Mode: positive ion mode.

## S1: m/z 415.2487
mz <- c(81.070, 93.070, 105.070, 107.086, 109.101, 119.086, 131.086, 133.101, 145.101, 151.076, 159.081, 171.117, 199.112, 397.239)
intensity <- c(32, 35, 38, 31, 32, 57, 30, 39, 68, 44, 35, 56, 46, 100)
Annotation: Ion C25H35O5+, likely [M+H]+ of C25H34O5; structure open. Estimated probability 0.82. Retention 8.3 min.
Annotated peaks: 397.239 = C25H33O4+ (loss of H2O); 199.112 = C14H15O+; 171.117 = C13H15+; 159.081 = C11H11O+; 151.076 = C9H11O2+; 145.101 = C11H13+; 133.101 = C10H13+; 131.086 = C10H11+; 119.086 = C9H11+; 109.101 = C8H13+; 107.086 = C8H11+; 105.070 = C8H9+; 93.070 = C7H9+; 81.070 = C6H9+

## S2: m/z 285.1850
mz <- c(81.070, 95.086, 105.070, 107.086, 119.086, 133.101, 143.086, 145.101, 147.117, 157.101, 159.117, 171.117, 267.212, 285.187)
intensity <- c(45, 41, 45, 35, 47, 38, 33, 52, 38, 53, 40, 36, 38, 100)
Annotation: Best ion formula, uncertain: C19H25O2+. Estimated probability 0.77. Retention 8.4 min.
Annotated peaks: 285.187 = precursor; 171.117 = C13H15+; 159.117 = C12H15+; 157.101 = C12H13+; 147.117 = C11H15+; 145.101 = C11H13+; 143.086 = C11H11+; 133.101 = C10H13+; 119.086 = C9H11+; 107.086 = C8H11+; 105.070 = C8H9+; 95.086 = C7H11+; 81.070 = C6H9+

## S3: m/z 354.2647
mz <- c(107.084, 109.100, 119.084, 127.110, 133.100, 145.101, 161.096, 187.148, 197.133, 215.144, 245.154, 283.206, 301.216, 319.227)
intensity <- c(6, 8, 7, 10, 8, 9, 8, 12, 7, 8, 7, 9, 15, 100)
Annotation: Ion C20H36NO4+, likely [M+NH4]+ of C20H32O4; structure open. Estimated probability 0.97. Retention 8.5 min.
Annotated peaks: 319.227 = C20H31O3+ (loss of H2O + NH3); 301.216 = C20H29O2+ (loss of 2 H2O + NH3); 283.206 = C20H27O+ (loss of H9NO3); 187.148 = C14H19+; 161.096 = C11H13O+; 145.101 = C11H13+

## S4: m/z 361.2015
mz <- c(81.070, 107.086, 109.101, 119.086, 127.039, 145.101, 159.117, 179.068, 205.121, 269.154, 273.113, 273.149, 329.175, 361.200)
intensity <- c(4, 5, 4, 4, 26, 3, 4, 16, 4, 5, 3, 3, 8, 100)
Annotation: Composition C21H29O5+; not identified further. Estimated probability 1.00. Retention 8.5 min.
Annotated peaks: 361.200 = precursor; 329.175 = C20H25O4+ (loss of CH4O); 273.149 = C17H21O3+ (loss of C4H8O2); 273.113 = C16H17O4+ (loss of C5H12O); 269.154 = C18H21O2+ (loss of C3H8O3); 159.117 = C12H15+; 145.101 = C11H13+; 127.039 = C6H7O3+; 119.086 = C9H11+; 109.101 = C8H13+; 107.086 = C8H11+; 81.070 = C6H9+

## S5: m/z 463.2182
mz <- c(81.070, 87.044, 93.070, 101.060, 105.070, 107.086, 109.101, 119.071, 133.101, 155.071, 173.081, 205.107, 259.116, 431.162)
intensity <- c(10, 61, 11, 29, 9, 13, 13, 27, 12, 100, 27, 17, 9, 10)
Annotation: Ion C21H35O11+, likely [M+H]+ of C21H34O11; structure open. Likely class: Carboxylic acids and derivatives. Estimated probability 0.92. Retention 8.5 min.
Annotated peaks: 205.107 = C9H17O5+; 173.081 = C8H13O4+; 155.071 = C8H11O3+; 133.101 = C10H13+; 119.071 = C5H11O3+; 109.101 = C8H13+; 107.086 = C8H11+; 105.070 = C8H9+; 101.060 = C5H9O2+; 93.070 = C7H9+; 87.044 = C4H7O2+; 81.070 = C6H9+

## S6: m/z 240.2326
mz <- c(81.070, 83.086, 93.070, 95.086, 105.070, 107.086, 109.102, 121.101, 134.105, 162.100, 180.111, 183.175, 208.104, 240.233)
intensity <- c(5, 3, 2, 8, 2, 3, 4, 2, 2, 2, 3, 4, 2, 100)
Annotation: Composition C15H30NO+; not identified further. Estimated probability 1.00. Retention 8.5 min.
Annotated peaks: 240.233 = precursor; 183.175 = C12H23O+ (loss of C3H7N); 121.101 = C9H13+; 109.102 = C8H13+; 107.086 = C8H11+; 105.070 = C8H9+; 95.086 = C7H11+; 93.070 = C7H9+; 83.086 = C6H11+; 81.070 = C6H9+

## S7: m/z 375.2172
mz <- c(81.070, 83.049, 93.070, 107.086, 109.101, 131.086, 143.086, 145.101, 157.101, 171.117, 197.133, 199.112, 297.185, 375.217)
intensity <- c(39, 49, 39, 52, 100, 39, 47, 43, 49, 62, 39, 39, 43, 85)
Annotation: Ion C22H31O5+, likely [M+H]+ of C22H30O5; structure open. Estimated probability 0.84. Retention 8.8 min.
Annotated peaks: 375.217 = precursor; 297.185 = C20H25O2+ (loss of C2H6O3); 199.112 = C14H15O+; 197.133 = C15H17+; 171.117 = C13H15+; 157.101 = C12H13+; 145.101 = C11H13+; 143.086 = C11H11+; 131.086 = C10H11+; 109.101 = C8H13+; 107.086 = C8H11+; 93.070 = C7H9+; 83.049 = C5H7O+; 81.070 = C6H9+

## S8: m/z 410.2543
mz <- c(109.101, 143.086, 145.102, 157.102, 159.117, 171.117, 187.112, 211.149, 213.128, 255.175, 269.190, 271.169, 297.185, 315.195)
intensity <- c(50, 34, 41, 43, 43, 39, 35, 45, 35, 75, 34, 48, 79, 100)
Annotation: Ion C22H36NO6+, likely [M+NH4]+ of C22H32O6; structure open. Estimated probability 1.00. Retention 8.9 min.
Annotated peaks: 315.195 = C20H27O3+ (loss of C2H9NO3); 297.185 = C20H25O2+; 269.190 = C19H25O+; 213.128 = C15H17O+; 211.149 = C16H19+; 187.112 = C13H15O+; 171.117 = C13H15+; 159.117 = C12H15+; 157.102 = C12H13+; 145.102 = C11H13+; 143.086 = C11H11+; 109.101 = C8H13+

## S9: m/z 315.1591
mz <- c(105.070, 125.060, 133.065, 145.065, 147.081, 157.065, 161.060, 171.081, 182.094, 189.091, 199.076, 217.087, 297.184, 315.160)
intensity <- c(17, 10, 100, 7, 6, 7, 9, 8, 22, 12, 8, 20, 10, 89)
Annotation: Ion C19H23O4+, likely [M+H]+ of C19H22O4; structure open. Estimated probability 0.90. Retention 8.9 min.
Annotated peaks: 315.160 = precursor; 217.087 = C13H13O3+ (loss of C6H10O); 199.076 = C13H11O2+; 189.091 = C12H13O2+; 182.094 = C10H14O3+•; 171.081 = C12H11O+; 161.060 = C10H9O2+; 157.065 = C11H9O+; 147.081 = C10H11O+; 145.065 = C10H9O+; 133.065 = C9H9O+; 125.060 = C7H9O2+; 105.070 = C8H9+

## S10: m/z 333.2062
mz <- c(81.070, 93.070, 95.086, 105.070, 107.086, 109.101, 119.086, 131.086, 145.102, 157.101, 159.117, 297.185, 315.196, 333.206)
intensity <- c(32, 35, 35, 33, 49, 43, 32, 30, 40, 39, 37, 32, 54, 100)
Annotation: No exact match. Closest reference: 7-hydroxy-10-(hydroxymethyl)-4,8,11,15-tetramethylbicyclo[11.2.0]pentadeca-4,8,14-trien-6-one, CC1=CC(=O)C(O)C(C)=CC(CO)C(C)CC2C=C(C)C2CC1 ([M+H-H2O]+ 301.2162), shifted by +31.9898 (+O2). That gives C20H29O4+. The formula is firmer than the structure. Retention 8.9 min.
Annotated peaks: 333.206 = precursor; 315.196 = C20H27O3+ (loss of H2O); 297.185 = C20H25O2+ (loss of 2 H2O); 159.117 = C12H15+; 157.101 = C12H13+; 145.102 = C11H13+; 131.086 = C10H11+; 119.086 = C9H11+; 109.101 = C8H13+; 107.086 = C8H11+; 105.070 = C8H9+; 95.086 = C7H11+; 93.070 = C7H9+; 81.070 = C6H9+

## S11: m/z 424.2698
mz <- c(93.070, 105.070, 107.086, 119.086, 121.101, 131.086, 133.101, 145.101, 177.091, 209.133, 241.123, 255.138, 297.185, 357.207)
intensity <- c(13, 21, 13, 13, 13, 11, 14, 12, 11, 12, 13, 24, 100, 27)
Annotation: Ion C23H38NO6+, likely [M+NH4]+ of C23H34O6; structure open. Estimated probability 0.99. Retention 9.1 min.
Annotated peaks: 357.207 = C22H29O4+ (loss of CH9NO2); 297.185 = C20H25O2+; 209.133 = C16H17+; 177.091 = C11H13O2+; 145.101 = C11H13+; 133.101 = C10H13+; 131.086 = C10H11+; 121.101 = C9H13+; 119.086 = C9H11+; 107.086 = C8H11+; 105.070 = C8H9+; 93.070 = C7H9+

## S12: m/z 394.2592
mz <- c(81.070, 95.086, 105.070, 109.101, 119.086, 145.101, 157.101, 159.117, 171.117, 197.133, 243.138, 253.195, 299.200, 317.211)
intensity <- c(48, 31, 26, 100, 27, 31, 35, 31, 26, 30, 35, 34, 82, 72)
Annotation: Ion C22H36NO5+, likely [M+NH4]+ of C22H32O5; structure open. Estimated probability 0.99. Retention 9.1 min.
Annotated peaks: 317.211 = C20H29O3+ (loss of C2H7NO2); 299.200 = C20H27O2+ (loss of C2H9NO3); 253.195 = C19H25+; 197.133 = C15H17+; 171.117 = C13H15+; 159.117 = C12H15+; 157.101 = C12H13+; 145.101 = C11H13+; 119.086 = C9H11+; 109.101 = C8H13+; 105.070 = C8H9+; 95.086 = C7H11+; 81.070 = C6H9+

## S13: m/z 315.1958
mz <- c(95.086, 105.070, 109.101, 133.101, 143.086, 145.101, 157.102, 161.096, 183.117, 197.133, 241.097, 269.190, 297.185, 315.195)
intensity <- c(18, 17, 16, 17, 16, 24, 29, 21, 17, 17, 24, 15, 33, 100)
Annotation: Composition C20H27O3+; not identified further. Estimated probability 1.00. Retention 9.2 min.
Annotated peaks: 315.195 = precursor; 297.185 = C20H25O2+ (loss of H2O); 269.190 = C19H25O+ (loss of CH2O2); 197.133 = C15H17+; 183.117 = C14H15+; 161.096 = C11H13O+; 157.102 = C12H13+; 145.101 = C11H13+; 143.086 = C11H11+; 133.101 = C10H13+; 109.101 = C8H13+; 105.070 = C8H9+; 95.086 = C7H11+

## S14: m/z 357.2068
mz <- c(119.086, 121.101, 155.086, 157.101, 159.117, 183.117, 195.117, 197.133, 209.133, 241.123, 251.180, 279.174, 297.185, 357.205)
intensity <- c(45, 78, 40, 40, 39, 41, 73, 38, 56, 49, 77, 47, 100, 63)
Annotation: Composition C22H29O4+; not identified further. Estimated probability 1.00. Retention 9.2 min.
Annotated peaks: 357.205 = precursor; 297.185 = C20H25O2+ (loss of C2H4O2); 279.174 = C20H23O+ (loss of C2H6O3); 251.180 = C19H23+; 241.123 = C16H17O2+; 209.133 = C16H17+; 197.133 = C15H17+; 195.117 = C15H15+; 183.117 = C14H15+; 159.117 = C12H15+; 157.101 = C12H13+; 155.086 = C12H11+; 121.101 = C9H13+; 119.086 = C9H11+

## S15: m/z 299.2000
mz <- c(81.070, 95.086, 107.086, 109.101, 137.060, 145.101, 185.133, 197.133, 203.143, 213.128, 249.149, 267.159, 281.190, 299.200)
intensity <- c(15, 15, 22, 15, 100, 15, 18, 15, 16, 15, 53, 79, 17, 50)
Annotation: Composition C20H27O2+; not identified further. Estimated probability 1.00. Retention 9.2 min.
Annotated peaks: 299.200 = precursor; 281.190 = C20H25O+ (loss of H2O); 213.128 = C15H17O+ (loss of C5H10O); 203.143 = C14H19O+ (loss of C6H8O); 197.133 = C15H17+; 185.133 = C14H17+; 145.101 = C11H13+; 137.060 = C8H9O2+; 109.101 = C8H13+; 107.086 = C8H11+; 95.086 = C7H11+; 81.070 = C6H9+

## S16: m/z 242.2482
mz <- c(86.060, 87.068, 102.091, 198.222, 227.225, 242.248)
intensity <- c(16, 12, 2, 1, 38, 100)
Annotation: Composition C15H32NO+; not identified further. Estimated probability 0.97. Retention 9.3 min.
Annotated peaks: 242.248 = precursor; 102.091 = C5H12NO+; 86.060 = C4H8NO+

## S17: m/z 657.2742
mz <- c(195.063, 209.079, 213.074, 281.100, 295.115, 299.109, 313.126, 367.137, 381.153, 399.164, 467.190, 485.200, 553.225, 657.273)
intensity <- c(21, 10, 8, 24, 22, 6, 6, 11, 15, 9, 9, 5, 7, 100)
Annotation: Ion C29H46NaO15+, likely [M+Na]+ of C29H46O15; structure open. Likely class: Carboxylic acids and derivatives. Estimated probability 0.99. Retention 9.3 min.
Annotated peaks: 657.273 = precursor; 553.225 = C25H38NaO12+; 485.200 = C21H34NaO11+; 467.190 = C21H32NaO10+; 381.153 = C17H26NaO8+; 367.137 = C16H24NaO8+; 313.126 = C13H22NaO7+; 299.109 = C12H20NaO7+; 295.115 = C13H20NaO6+; 281.100 = C12H18NaO6+; 213.074 = C8H14NaO5+; 209.079 = C9H14NaO4+; 195.063 = C8H12NaO4+

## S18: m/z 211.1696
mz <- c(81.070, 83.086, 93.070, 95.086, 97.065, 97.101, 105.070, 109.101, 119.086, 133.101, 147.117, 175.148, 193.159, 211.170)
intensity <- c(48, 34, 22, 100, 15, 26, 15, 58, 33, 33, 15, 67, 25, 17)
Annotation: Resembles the [M+H-H2O]+ spectrum of 3-hydroxylauric acid (CCCCCCCCCC(O)CC(=O)O, m/z 199.1693); the precursor differs by +C. That gives C13H23O2+. The link is tentative. Retention 9.3 min.
Annotated peaks: 211.170 = precursor; 193.159 = C13H21O+ (loss of H2O); 175.148 = C13H19+ (loss of 2 H2O); 147.117 = C11H15+ (loss of C2H8O2); 133.101 = C10H13+ (loss of C3H10O2); 109.101 = C8H13+; 105.070 = C8H9+; 97.101 = C7H13+; 97.065 = C6H9O+; 95.086 = C7H11+; 93.070 = C7H9+; 83.086 = C6H11+; 81.070 = C6H9+

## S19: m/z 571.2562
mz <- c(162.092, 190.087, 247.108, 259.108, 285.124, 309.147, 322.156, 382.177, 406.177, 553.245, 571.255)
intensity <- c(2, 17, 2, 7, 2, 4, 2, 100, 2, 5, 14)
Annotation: Ion C32H35N4O6+, likely [M+H]+ of C32H34N4O6; structure open. Estimated probability 0.96. Retention 9.4 min.
Annotated peaks: 571.255 = precursor; 553.245 = C32H33N4O5+ (loss of H2O); 382.177 = C21H24N3O4+; 259.108 = C14H15N2O3+; 190.087 = C11H12NO2+

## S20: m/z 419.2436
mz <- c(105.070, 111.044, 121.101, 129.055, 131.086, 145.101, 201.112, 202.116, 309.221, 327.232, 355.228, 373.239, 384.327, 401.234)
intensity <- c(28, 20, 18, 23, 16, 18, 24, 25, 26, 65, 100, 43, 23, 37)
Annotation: Composition C24H35O6+; not identified further. Estimated probability 1.00. Retention 9.5 min.
Annotated peaks: 401.234 = C24H33O5+ (loss of H2O); 373.239 = C23H33O4+ (loss of CH2O2); 355.228 = C23H31O3+ (loss of CH2O2 + H2O); 327.232 = C22H31O2+ (loss of C2H4O4); 309.221 = C22H29O+; 201.112 = C10H17O4+; 145.101 = C11H13+; 131.086 = C10H11+; 129.055 = C6H9O3+; 121.101 = C9H13+; 111.044 = C6H7O2+; 105.070 = C8H9+

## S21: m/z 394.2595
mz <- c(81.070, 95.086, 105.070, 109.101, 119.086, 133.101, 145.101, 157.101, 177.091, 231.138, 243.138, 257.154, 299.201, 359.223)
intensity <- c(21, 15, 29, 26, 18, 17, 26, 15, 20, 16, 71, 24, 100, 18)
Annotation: Ion C22H36NO5+, likely [M+NH4]+ of C22H32O5; structure open. Estimated probability 0.98. Retention 9.6 min.
Annotated peaks: 359.223 = C22H31O4+ (loss of H2O + NH3); 299.201 = C20H27O2+ (loss of C2H9NO3); 231.138 = C15H19O2+; 177.091 = C11H13O2+; 157.101 = C12H13+; 145.101 = C11H13+; 133.101 = C10H13+; 119.086 = C9H11+; 109.101 = C8H13+; 105.070 = C8H9+; 95.086 = C7H11+; 81.070 = C6H9+

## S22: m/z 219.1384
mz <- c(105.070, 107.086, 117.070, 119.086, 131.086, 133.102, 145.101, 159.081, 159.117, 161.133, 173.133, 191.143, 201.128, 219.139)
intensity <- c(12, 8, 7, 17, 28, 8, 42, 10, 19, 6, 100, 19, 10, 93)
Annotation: Level 3: related to the [M+H-H2O]+ ion of parthenolide, C=C1C(=O)OC2C1CCC(C)=CCCC1(C)OC21, with -C (-12.0000 Da). Ion formula C14H19O2+. The scaffold is a hypothesis. Retention 9.6 min.
Annotated peaks: 219.139 = precursor; 201.128 = C14H17O+ (loss of H2O); 191.143 = C13H19O+ (loss of CO); 173.133 = C13H17+ (loss of CH2O2); 159.117 = C12H15+ (loss of C2H4O2); 159.081 = C11H11O+ (loss of C3H8O); 145.101 = C11H13+ (loss of C3H6O2); 133.102 = C10H13+ (loss of C4H6O2); 131.086 = C10H11+ (loss of C4H8O2); 119.086 = C9H11+; 117.070 = C9H9+; 107.086 = C8H11+; 105.070 = C8H9+

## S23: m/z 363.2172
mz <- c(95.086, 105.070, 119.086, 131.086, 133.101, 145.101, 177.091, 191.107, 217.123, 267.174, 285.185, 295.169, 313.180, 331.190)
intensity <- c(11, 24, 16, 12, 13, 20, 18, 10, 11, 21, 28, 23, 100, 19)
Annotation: Ion C21H31O5+, likely [M+H]+ of C21H30O5; structure open. Estimated probability 0.90. Retention 9.6 min.
Annotated peaks: 331.190 = C20H27O4+ (loss of CH4O); 313.180 = C20H25O3+ (loss of CH6O2); 295.169 = C20H23O2+ (loss of CH8O3); 285.185 = C19H25O2+ (loss of C2H6O3); 267.174 = C19H23O+ (loss of C2H8O4); 217.123 = C14H17O2+; 191.107 = C12H15O2+; 177.091 = C11H13O2+; 145.101 = C11H13+; 133.101 = C10H13+; 131.086 = C10H11+; 119.086 = C9H11+; 105.070 = C8H9+; 95.086 = C7H11+

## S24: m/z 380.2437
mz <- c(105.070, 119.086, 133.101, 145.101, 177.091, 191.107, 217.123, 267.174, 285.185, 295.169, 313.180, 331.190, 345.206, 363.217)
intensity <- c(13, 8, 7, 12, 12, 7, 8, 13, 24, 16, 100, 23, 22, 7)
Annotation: Composition C21H34NO5+; not identified further. Estimated probability 1.00. Retention 9.6 min.
Annotated peaks: 363.217 = C21H31O5+ (loss of NH3); 345.206 = C21H29O4+ (loss of H2O + NH3); 331.190 = C20H27O4+ (loss of CH7NO); 313.180 = C20H25O3+ (loss of CH9NO2); 295.169 = C20H23O2+ (loss of CH11NO3); 285.185 = C19H25O2+ (loss of C2H9NO3); 267.174 = C19H23O+; 217.123 = C14H17O2+; 191.107 = C12H15O2+; 177.091 = C11H13O2+; 145.101 = C11H13+; 133.101 = C10H13+; 119.086 = C9H11+; 105.070 = C8H9+

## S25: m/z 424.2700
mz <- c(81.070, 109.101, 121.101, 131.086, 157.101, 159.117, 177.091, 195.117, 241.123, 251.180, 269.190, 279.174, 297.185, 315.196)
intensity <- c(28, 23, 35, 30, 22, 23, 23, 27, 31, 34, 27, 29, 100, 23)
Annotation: Ion C23H38NO6+, likely [M+NH4]+ of C23H34O6; structure open. Estimated probability 0.99. Retention 9.6 min.
Annotated peaks: 315.196 = C20H27O3+; 297.185 = C20H25O2+; 279.174 = C20H23O+; 195.117 = C15H15+; 177.091 = C11H13O2+; 159.117 = C12H15+; 157.101 = C12H13+; 131.086 = C10H11+; 121.101 = C9H13+; 109.101 = C8H13+; 81.070 = C6H9+

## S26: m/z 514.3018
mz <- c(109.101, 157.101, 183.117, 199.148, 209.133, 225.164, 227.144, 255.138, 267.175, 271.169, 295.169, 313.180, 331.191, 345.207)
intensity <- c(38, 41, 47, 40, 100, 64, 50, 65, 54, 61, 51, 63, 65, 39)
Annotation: Ion C26H44NO9+, likely [M+NH4]+ of C26H40O9; structure open. Estimated probability 0.98. Retention 9.8 min.
Annotated peaks: 271.169 = C18H23O2+; 267.175 = C19H23O+; 255.138 = C17H19O2+; 227.144 = C16H19O+; 225.164 = C17H21+; 209.133 = C16H17+; 199.148 = C15H19+; 183.117 = C14H15+; 157.101 = C12H13+; 109.101 = C8H13+

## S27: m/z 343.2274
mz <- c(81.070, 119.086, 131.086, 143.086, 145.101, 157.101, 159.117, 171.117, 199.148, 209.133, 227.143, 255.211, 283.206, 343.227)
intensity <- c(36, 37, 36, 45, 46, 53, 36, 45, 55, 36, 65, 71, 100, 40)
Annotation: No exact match. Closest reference: Pregnenolone acetate, CC(=O)OC1CCC2(C)C(=CCC3C2CCC2(C)C(C(C)=O)CCC32)C1 ([M+H]+ 359.2581), shifted by -16.0313 (-CH4). So [M+H]+ of C22H30O3. The formula is firmer than the structure. Retention 9.8 min.
Annotated peaks: 343.227 = precursor; 283.206 = C20H27O+ (loss of C2H4O2); 255.211 = C19H27+ (loss of C3H4O3); 209.133 = C16H17+; 199.148 = C15H19+; 171.117 = C13H15+; 159.117 = C12H15+; 157.101 = C12H13+; 145.101 = C11H13+; 143.086 = C11H11+; 131.086 = C10H11+; 119.086 = C9H11+; 81.070 = C6H9+

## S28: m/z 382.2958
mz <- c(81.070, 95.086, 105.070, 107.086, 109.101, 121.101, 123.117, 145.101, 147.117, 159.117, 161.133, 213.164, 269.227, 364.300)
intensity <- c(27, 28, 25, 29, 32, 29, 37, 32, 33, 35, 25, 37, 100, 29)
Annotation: Ion C22H40NO4+, likely [M+NH4]+ of C22H36O4; structure open. Estimated probability 0.99. Retention 9.9 min.
Annotated peaks: 269.227 = C20H29+; 161.133 = C12H17+; 159.117 = C12H15+; 147.117 = C11H15+; 145.101 = C11H13+; 123.117 = C9H15+; 121.101 = C9H13+; 109.101 = C8H13+; 107.086 = C8H11+; 105.070 = C8H9+; 95.086 = C7H11+; 81.070 = C6H9+

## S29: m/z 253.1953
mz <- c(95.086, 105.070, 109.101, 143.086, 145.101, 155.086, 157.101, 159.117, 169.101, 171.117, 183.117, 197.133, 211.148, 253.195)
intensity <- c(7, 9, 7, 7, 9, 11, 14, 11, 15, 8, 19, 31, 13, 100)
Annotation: Composition C19H25+; not identified further. Estimated probability 1.00. Retention 10.1 min.
Annotated peaks: 253.195 = precursor; 211.148 = C16H19+ (loss of C3H6); 197.133 = C15H17+ (loss of C4H8); 183.117 = C14H15+ (loss of C5H10); 171.117 = C13H15+ (loss of C6H10); 169.101 = C13H13+ (loss of C6H12); 159.117 = C12H15+ (loss of C7H10); 157.101 = C12H13+ (loss of C7H12); 155.086 = C12H11+ (loss of C7H14); 145.101 = C11H13+; 143.086 = C11H11+; 109.101 = C8H13+; 105.070 = C8H9+; 95.086 = C7H11+

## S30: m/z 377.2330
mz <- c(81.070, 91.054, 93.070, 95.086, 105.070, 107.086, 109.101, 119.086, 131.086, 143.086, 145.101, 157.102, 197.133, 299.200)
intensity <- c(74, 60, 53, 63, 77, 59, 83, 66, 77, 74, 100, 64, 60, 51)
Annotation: Ion C22H33O5+, likely [M+H]+ of C22H32O5; structure open. Estimated probability 0.85. Retention 10.1 min.
Annotated peaks: 299.200 = C20H27O2+ (loss of C2H6O3); 197.133 = C15H17+; 157.102 = C12H13+; 145.101 = C11H13+; 143.086 = C11H11+; 131.086 = C10H11+; 119.086 = C9H11+; 109.101 = C8H13+; 107.086 = C8H11+; 105.070 = C8H9+; 95.086 = C7H11+; 93.070 = C7H9+; 91.054 = C7H7+; 81.070 = C6H9+

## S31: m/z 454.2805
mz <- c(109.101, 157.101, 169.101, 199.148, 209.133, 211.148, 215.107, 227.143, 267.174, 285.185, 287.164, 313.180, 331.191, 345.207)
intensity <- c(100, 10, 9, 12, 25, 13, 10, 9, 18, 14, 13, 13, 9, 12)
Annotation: Ion C24H40NO7+, likely [M+NH4]+ of C24H36O7; structure open. Estimated probability 0.99. Retention 10.1 min.
Annotated peaks: 345.207 = C21H29O4+; 227.143 = C16H19O+; 215.107 = C14H15O2+; 211.148 = C16H19+; 209.133 = C16H17+; 199.148 = C15H19+; 169.101 = C13H13+; 157.101 = C12H13+; 109.101 = C8H13+

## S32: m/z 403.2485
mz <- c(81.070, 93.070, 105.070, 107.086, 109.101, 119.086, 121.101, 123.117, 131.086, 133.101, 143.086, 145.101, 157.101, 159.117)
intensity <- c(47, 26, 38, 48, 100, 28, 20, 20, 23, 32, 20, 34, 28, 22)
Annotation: Ion C24H35O5+, likely [M+H]+ of C24H34O5; structure open. Estimated probability 0.84. Retention 10.2 min.
Annotated peaks: 159.117 = C12H15+; 157.101 = C12H13+; 145.101 = C11H13+; 143.086 = C11H11+; 133.101 = C10H13+; 131.086 = C10H11+; 123.117 = C9H15+; 121.101 = C9H13+; 119.086 = C9H11+; 109.101 = C8H13+; 107.086 = C8H11+; 105.070 = C8H9+; 93.070 = C7H9+; 81.070 = C6H9+

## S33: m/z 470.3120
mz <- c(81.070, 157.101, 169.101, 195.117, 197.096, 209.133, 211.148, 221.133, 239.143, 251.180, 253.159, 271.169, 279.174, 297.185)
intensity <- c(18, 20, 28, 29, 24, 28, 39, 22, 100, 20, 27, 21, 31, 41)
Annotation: Ion C25H44NO7+, likely [M+NH4]+ of C25H40O7; structure open. Estimated probability 0.99. Retention 10.3 min.
Annotated peaks: 253.159 = C18H21O+; 251.180 = C19H23+; 239.143 = C17H19O+; 221.133 = C17H17+; 211.148 = C16H19+; 209.133 = C16H17+; 197.096 = C14H13O+; 195.117 = C15H15+; 169.101 = C13H13+; 157.101 = C12H13+; 81.070 = C6H9+

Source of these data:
Source given for the study: environmental samples
Mass spectrometer: Q Exactive
Study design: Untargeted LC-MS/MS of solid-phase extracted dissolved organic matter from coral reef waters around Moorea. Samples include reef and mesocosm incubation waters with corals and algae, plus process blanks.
Extract: solid-phase extraction (PPL)
Material: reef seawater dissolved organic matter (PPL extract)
Setting: coral reef, Moorea
Data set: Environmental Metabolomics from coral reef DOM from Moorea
